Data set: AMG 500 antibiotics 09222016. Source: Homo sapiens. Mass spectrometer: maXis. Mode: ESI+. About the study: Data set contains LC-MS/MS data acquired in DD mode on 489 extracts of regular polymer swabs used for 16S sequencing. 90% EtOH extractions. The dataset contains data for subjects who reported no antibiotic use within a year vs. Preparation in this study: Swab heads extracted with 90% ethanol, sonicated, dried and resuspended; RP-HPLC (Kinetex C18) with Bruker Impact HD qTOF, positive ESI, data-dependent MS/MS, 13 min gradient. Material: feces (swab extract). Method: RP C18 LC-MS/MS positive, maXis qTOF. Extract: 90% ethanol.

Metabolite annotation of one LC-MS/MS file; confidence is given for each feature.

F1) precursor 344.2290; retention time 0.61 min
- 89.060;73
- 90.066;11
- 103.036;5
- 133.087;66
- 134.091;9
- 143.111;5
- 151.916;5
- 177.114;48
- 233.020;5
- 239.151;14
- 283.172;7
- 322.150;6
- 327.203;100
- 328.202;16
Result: heptaethylene glycol, OCCOCCOCCOCCOCCOCCOCCO or a close isomer (C14H30O8, [M+NH4]+). Estimated probability 0.93.
Peak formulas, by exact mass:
89.060: C4H9O2+
133.087: C6H13O3+
177.114: C8H17O4+ (loss of C6H17NO4)
239.151: C10H23O6+ (loss of C4H11NO2)
327.203: C14H31O8+ (loss of NH3)
Candidates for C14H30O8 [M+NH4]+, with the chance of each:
heptaethylene glycol, OCCOCCOCCOCCOCCOCCOCCO (45%)
other (55%)

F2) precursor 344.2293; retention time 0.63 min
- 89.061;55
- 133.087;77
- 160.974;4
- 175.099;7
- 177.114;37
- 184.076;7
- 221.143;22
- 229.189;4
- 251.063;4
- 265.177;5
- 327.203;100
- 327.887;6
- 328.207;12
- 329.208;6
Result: heptaethylene glycol, OCCOCCOCCOCCOCCOCCOCCO or a close isomer (C14H30O8, [M+NH4]+). Likely class: Organooxygen compounds. Estimated probability 0.92.
Peak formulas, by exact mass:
89.061: C4H9O2+
133.087: C6H13O3+
177.114: C8H17O4+ (loss of C6H17NO4)
327.203: C14H31O8+ (loss of NH3)
Candidates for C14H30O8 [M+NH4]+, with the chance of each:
heptaethylene glycol, OCCOCCOCCOCCOCCOCCOCCO (45%)
other (55%)

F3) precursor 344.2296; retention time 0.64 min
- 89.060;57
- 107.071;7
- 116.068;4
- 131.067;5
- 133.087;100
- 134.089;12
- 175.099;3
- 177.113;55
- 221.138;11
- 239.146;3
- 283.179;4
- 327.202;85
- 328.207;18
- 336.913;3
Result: heptaethylene glycol, OCCOCCOCCOCCOCCOCCOCCO or a close isomer (C14H30O8, [M+NH4]+). Estimated probability 0.94.
Peak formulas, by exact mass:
89.060: C4H9O2+
107.071: C4H11O3+
133.087: C6H13O3+
177.113: C8H17O4+ (loss of C6H17NO4)
327.202: C14H31O8+ (loss of NH3)
Candidates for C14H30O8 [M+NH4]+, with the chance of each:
heptaethylene glycol, OCCOCCOCCOCCOCCOCCOCCO (46%)
other (54%)

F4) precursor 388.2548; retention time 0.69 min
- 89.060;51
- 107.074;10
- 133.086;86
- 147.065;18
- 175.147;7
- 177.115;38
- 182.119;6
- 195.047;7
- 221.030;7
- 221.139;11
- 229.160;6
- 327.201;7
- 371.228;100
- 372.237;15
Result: Composition C16H38NO9+; not identified further. Estimated probability 0.99.
Peak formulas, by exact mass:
89.060: C4H9O2+
133.086: C6H13O3+
147.065: C6H11O4+
177.115: C11H15NO+•
327.201: C14H31O8+ (loss of C2H7NO)
371.228: C16H35O9+ (loss of NH3)

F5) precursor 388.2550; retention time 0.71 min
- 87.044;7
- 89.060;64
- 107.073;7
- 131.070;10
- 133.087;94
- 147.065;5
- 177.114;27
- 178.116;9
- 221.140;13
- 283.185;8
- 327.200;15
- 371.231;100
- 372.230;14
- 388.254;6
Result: Composition C16H38NO9+; not identified further. Likely class: Organooxygen compounds. Estimated probability 0.99.
Peak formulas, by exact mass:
87.044: C4H7O2+
89.060: C4H9O2+
131.070: C6H11O3+
133.087: C6H13O3+
147.065: C6H11O4+
177.114: C11H15NO+•
327.200: C14H31O8+ (loss of C2H7NO)
371.231: C16H35O9+ (loss of NH3)
388.254: precursor

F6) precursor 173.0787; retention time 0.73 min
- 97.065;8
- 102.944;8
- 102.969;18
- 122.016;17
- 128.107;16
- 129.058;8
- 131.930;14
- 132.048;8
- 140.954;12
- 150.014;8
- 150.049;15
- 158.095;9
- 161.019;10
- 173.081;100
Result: Not annotated.

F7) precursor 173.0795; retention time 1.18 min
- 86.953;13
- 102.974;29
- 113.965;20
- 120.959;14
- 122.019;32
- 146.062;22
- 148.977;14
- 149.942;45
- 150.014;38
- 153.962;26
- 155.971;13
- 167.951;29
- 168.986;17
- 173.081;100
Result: Unknown.

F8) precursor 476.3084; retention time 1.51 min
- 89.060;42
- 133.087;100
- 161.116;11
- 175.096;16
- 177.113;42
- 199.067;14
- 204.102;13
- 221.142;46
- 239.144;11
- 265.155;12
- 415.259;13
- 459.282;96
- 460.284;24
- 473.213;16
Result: Composition C20H46NO11+; not identified further. Estimated probability 0.95.
Peak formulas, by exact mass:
89.060: C4H9O2+
133.087: C6H13O3+
175.096: C8H15O4+
177.113: C8H17O4+
204.102: C12H14NO2+
221.142: C13H19NO2+•
239.144: C17H19O+
459.282: C20H43O11+ (loss of NH3)

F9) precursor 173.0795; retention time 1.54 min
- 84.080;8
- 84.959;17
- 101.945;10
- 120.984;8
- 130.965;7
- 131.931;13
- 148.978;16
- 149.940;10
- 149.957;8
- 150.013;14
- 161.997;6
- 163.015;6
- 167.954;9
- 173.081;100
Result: Unknown.

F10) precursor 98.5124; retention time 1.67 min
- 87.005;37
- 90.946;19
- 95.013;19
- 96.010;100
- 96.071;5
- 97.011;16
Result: No annotation.

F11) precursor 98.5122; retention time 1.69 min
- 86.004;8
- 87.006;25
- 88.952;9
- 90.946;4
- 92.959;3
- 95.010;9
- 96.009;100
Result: No confident match or formula.

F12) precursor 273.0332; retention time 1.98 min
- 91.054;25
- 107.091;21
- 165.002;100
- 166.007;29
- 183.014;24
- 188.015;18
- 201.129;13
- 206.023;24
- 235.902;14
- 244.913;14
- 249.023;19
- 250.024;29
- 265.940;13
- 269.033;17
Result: Unknown.

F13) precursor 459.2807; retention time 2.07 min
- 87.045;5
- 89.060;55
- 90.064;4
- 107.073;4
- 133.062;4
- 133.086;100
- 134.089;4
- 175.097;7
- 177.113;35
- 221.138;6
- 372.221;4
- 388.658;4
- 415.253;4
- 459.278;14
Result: Tentative: decaethylene glycol (C20H42O11, [M+H]+), OCCOCCOCCOCCOCCOCCOCCOCCOCCOCCO, or a close isomer.
Peak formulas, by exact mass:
87.045: C4H7O2+
89.060: C4H9O2+
133.086: C6H13O3+
175.097: C8H15O4+
177.113: C8H17O4+
221.138: C10H21O5+
415.253: C18H39O10+ (loss of C2H4O)
459.278: precursor

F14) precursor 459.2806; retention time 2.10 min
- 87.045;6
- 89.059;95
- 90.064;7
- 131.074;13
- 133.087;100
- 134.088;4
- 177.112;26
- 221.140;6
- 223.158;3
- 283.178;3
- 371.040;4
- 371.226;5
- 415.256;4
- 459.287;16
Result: Tentative: decaethylene glycol (C20H42O11, [M+H]+), C(O)COCCOCCOCCOCCOCCOCCOCCOCCOCCO, or a close isomer.
Peak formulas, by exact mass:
87.045: C4H7O2+
89.059: C4H9O2+
133.087: C6H13O3+
177.112: C8H17O4+
221.140: C10H21O5+
283.178: C12H27O7+ (loss of C8H16O4)
371.226: C16H35O9+ (loss of C4H8O2)
415.256: C18H39O10+ (loss of C2H4O)

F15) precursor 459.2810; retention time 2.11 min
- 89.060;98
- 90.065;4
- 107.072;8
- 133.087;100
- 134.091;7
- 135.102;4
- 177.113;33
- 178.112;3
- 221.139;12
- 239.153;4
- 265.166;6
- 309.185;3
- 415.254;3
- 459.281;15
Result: Level 3: C20H42O11 | [M+H]+ | decaethylene glycol or isomer | OCCOCCOCCOCCOCCOCCOCCOCCOCCOCCO.
Peak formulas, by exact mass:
89.060: C4H9O2+
107.072: C4H11O3+
133.087: C6H13O3+
135.102: C6H15O3+
177.113: C8H17O4+
221.139: C10H21O5+
265.166: C12H25O6+ (loss of C8H18O5)
415.254: C18H39O10+ (loss of C2H4O)
459.281: precursor

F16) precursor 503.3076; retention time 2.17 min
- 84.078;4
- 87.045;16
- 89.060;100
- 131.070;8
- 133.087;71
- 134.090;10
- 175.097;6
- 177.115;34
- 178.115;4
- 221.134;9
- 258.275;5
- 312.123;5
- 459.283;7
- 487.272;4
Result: Best structure, with high confidence: undecaethylene glycol, OCCOCCOCCOCCOCCOCCOCCOCCOCCOCCOCCO (C22H46O12, [M+H]+). Estimated probability 0.93.
Peak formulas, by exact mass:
87.045: C4H7O2+
89.060: C4H9O2+
131.070: C6H11O3+
133.087: C6H13O3+
175.097: C8H15O4+
221.134: C17H17+
459.283: C20H43O11+ (loss of C2H4O)
Candidates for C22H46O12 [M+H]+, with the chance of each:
undecaethylene glycol, OCCOCCOCCOCCOCCOCCOCCOCCOCCOCCOCCO (93%)
other (7%)

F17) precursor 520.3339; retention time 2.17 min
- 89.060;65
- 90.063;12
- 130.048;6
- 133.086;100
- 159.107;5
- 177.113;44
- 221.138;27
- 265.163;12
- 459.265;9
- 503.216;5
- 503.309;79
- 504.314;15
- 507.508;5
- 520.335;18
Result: Best structure, with high confidence: undecaethylene glycol, OCCOCCOCCOCCOCCOCCOCCOCCOCCOCCOCCO (C22H46O12, [M+NH4]+). Estimated probability 0.90.
Peak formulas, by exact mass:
89.060: C4H9O2+
133.086: C6H13O3+
177.113: C8H17O4+
221.138: C10H21O5+
503.309: C22H47O12+ (loss of NH3)
520.335: precursor
Candidates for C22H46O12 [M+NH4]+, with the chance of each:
undecaethylene glycol, OCCOCCOCCOCCOCCOCCOCCOCCOCCOCCOCCO (90%)
other (10%)

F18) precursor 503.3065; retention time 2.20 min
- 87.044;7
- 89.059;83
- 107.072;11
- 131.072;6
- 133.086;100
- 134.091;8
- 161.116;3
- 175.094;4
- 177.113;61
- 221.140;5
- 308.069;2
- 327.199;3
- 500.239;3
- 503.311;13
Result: C22H46O12, seen as [M+H]+. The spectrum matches undecaethylene glycol, OCCOCCOCCOCCOCCOCCOCCOCCOCCOCCOCCO (MSI level 2). May be an in-source fragment of F17.
Peak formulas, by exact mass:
87.044: C4H7O2+
89.059: C4H9O2+
133.086: C6H13O3+
177.113: C8H17O4+
221.140: C10H21O5+
503.311: precursor

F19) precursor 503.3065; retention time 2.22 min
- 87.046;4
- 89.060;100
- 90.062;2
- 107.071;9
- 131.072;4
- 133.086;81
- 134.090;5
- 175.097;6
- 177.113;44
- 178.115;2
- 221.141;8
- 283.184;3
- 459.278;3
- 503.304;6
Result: Level 2: undecaethylene glycol | C22H46O12 | [M+H]+ | OCCOCCOCCOCCOCCOCCOCCOCCOCCOCCOCCO Possibly an in-source product of F17.
Peak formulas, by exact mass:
89.060: C4H9O2+
107.071: C4H11O3+
133.086: C6H13O3+
175.097: C8H15O4+
177.113: C8H17O4+
503.304: precursor

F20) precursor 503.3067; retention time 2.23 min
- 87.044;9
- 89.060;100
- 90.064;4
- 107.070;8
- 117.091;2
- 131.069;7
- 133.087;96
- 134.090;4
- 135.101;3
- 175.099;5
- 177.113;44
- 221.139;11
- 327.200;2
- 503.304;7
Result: C22H46O12, seen as [M+H]+. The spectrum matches undecaethylene glycol, OCCOCCOCCOCCOCCOCCOCCOCCOCCOCCOCCO (MSI level 2). Co-elutes with F17, which gives this ion as a fragment: possibly formed in the source.
Peak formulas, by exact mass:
87.044: C4H7O2+
89.060: C4H9O2+
107.070: C4H11O3+
117.091: C6H13O2+
133.087: C6H13O3+
135.101: C6H15O3+
177.113: C8H17O4+
221.139: C10H21O5+
503.304: precursor

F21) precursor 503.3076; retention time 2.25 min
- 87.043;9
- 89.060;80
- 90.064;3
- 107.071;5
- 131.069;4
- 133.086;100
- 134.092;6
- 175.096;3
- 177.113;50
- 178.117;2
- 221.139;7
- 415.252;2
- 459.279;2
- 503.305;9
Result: Putatively undecaethylene glycol (C22H46O12, [M+H]+): OCCOCCOCCOCCOCCOCCOCCOCCOCCOCCOCCO Isomers are not excluded.
Peak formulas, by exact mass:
87.043: C4H7O2+
89.060: C4H9O2+
107.071: C4H11O3+
133.086: C6H13O3+
175.096: C8H15O4+
177.113: C8H17O4+
221.139: C10H21O5+
503.305: precursor

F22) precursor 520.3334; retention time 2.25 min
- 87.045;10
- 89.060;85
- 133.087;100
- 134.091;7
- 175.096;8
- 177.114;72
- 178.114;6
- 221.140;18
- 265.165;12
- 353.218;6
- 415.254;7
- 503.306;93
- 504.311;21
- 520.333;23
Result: C22H46O12, [M+NH4]+: undecaethylene glycol or an isomer (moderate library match). OCCOCCOCCOCCOCCOCCOCCOCCOCCOCCOCCO.
Peak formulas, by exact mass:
87.045: C4H7O2+
89.060: C4H9O2+
133.087: C6H13O3+
175.096: C8H15O4+
177.114: C8H17O4+
221.140: C10H21O5+
503.306: C22H47O12+ (loss of NH3)
520.333: precursor

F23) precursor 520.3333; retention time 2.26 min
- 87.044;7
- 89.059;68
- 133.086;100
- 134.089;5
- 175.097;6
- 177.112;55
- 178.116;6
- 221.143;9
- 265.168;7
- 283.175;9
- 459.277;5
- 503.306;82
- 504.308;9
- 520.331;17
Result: Level 3: C22H46O12 | [M+NH4]+ | undecaethylene glycol or isomer | OCCOCCOCCOCCOCCOCCOCCOCCOCCOCCOCCO.
Peak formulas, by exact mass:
87.044: C4H7O2+
89.059: C4H9O2+
133.086: C6H13O3+
175.097: C8H15O4+
177.112: C8H17O4+
503.306: C22H47O12+ (loss of NH3)
520.331: precursor

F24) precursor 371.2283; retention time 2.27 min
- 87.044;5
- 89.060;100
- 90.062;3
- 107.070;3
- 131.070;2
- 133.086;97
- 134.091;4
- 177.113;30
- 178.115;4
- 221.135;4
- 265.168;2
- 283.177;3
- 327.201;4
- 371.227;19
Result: Composition C16H35O9+; not identified further. Estimated probability 0.99.
Peak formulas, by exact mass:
87.044: C4H7O2+
89.060: C4H9O2+
133.086: C6H13O3+
177.113: C8H17O4+ (loss of C8H18O5)
327.201: C14H31O8+ (loss of C2H4O)
371.227: precursor

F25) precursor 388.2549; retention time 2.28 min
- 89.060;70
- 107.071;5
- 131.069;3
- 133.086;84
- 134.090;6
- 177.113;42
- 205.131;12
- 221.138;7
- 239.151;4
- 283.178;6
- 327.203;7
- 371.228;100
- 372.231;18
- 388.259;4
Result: Best structure, with high confidence: Octaethylene glycol, OCCOCCOCCOCCOCCOCCOCCOCCO (C16H34O9, [M+NH4]+). Estimated probability 0.90.
Peak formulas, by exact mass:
89.060: C4H9O2+
107.071: C4H11O3+
133.086: C6H13O3+
177.113: C8H17O4+
239.151: C10H23O6+ (loss of C6H15NO3)
283.178: C12H27O7+ (loss of C4H11NO2)
327.203: C14H31O8+ (loss of C2H7NO)
371.228: C16H35O9+ (loss of NH3)
388.259: precursor
Candidates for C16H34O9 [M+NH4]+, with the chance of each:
Octaethylene glycol, OCCOCCOCCOCCOCCOCCOCCOCCO (90%)
other (10%)

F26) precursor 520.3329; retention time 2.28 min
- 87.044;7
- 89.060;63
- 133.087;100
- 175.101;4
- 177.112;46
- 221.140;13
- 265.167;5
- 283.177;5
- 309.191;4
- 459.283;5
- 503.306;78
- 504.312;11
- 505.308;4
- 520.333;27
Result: C22H46O12, [M+NH4]+: undecaethylene glycol or an isomer (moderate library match). OCCOCCOCCOCCOCCOCCOCCOCCOCCOCCOCCO.
Peak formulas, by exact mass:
87.044: C4H7O2+
89.060: C4H9O2+
133.087: C6H13O3+
177.112: C8H17O4+
221.140: C10H21O5+
503.306: C22H47O12+ (loss of NH3)
520.333: precursor

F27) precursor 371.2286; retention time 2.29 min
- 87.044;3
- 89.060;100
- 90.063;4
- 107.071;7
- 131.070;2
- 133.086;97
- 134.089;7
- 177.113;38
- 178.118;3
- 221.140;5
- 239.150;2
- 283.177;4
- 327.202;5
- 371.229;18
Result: Composition C16H35O9+; not identified further. Estimated probability 0.99.
Peak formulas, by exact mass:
89.060: C4H9O2+
107.071: C4H11O3+
133.086: C6H13O3+
177.113: C8H17O4+ (loss of C8H18O5)
221.140: C10H21O5+ (loss of C6H14O4)
283.177: C12H27O7+ (loss of C4H8O2)
327.202: C14H31O8+ (loss of C2H4O)
371.229: precursor

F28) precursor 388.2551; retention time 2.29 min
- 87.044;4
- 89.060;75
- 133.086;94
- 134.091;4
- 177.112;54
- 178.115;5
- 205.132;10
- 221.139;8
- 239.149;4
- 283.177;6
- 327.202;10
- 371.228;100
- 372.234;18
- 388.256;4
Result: Best structure, with high confidence: Octaethylene glycol, OCCOCCOCCOCCOCCOCCOCCOCCO (C16H34O9, [M+NH4]+). Likely class: Organooxygen compounds. Estimated probability 0.90.
Peak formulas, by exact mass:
87.044: C4H7O2+
89.060: C4H9O2+
133.086: C6H13O3+
177.112: C8H17O4+
239.149: C10H23O6+ (loss of C6H15NO3)
283.177: C12H27O7+ (loss of C4H11NO2)
327.202: C14H31O8+ (loss of C2H7NO)
371.228: C16H35O9+ (loss of NH3)
388.256: precursor
Candidates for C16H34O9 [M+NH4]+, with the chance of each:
Octaethylene glycol, OCCOCCOCCOCCOCCOCCOCCOCCO (90%)
other (10%)

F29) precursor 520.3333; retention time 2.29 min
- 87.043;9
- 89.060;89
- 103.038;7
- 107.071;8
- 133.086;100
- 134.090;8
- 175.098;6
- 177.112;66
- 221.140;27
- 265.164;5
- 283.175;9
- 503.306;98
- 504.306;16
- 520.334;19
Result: Tentative: undecaethylene glycol (C22H46O12, [M+NH4]+), C(COCCOCCOCCOCCOCCO)OCCOCCOCCOCCOCCO, or a close isomer.
Peak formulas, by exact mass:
87.043: C4H7O2+
89.060: C4H9O2+
133.086: C6H13O3+
175.098: C8H15O4+
177.112: C8H17O4+
221.140: C10H21O5+
503.306: C22H47O12+ (loss of NH3)
520.334: precursor

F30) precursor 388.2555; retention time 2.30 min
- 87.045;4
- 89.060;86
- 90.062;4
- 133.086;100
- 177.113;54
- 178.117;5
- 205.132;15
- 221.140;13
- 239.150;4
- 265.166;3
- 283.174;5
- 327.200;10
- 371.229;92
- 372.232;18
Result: Best structure, with high confidence: Octaethylene glycol, OCCOCCOCCOCCOCCOCCOCCOCCO (C16H34O9, [M+NH4]+). Estimated probability 0.90.
Peak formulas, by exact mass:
89.060: C4H9O2+
133.086: C6H13O3+
177.113: C8H17O4+
239.150: C10H23O6+ (loss of C6H15NO3)
283.174: C12H27O7+ (loss of C4H11NO2)
327.200: C14H31O8+ (loss of C2H7NO)
371.229: C16H35O9+ (loss of NH3)
Candidates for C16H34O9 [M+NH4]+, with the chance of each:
Octaethylene glycol, OCCOCCOCCOCCOCCOCCOCCOCCO (90%)
other (10%)
